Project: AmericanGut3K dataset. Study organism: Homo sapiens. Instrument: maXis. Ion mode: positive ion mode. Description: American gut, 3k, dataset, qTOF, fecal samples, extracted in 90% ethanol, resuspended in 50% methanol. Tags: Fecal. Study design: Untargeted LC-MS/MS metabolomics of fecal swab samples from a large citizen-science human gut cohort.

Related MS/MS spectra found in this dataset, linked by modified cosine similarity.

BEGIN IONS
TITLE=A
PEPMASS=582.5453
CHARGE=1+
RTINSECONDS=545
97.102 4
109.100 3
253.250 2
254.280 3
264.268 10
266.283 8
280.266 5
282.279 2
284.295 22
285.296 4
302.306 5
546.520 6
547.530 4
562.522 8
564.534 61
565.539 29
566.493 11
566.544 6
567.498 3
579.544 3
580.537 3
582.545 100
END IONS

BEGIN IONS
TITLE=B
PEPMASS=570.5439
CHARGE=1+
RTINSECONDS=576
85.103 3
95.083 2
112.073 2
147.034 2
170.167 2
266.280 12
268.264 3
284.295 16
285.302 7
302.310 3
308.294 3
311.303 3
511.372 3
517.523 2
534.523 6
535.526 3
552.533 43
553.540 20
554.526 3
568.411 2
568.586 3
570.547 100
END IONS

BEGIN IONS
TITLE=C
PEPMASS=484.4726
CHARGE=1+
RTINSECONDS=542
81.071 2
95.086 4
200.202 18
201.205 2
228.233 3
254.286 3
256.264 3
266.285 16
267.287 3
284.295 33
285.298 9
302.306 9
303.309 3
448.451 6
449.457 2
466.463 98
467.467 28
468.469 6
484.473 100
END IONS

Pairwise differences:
A vs C: delta m/z 98.073, +C6H10O
B vs C: delta m/z 86.071, +C5H10O

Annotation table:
C: Cer 30:0;O2, C30H61NO3, [M+H]+ (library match). Sum composition; the individual chains are not resolved. Class: ceramide.
A: Likely formula C36H71NO4 ([M+H]+, ion C36H72NO4+). Class: Sphingolipids.
B: [M+H]+ of Cer 35:0;O3, C35H71NO4.
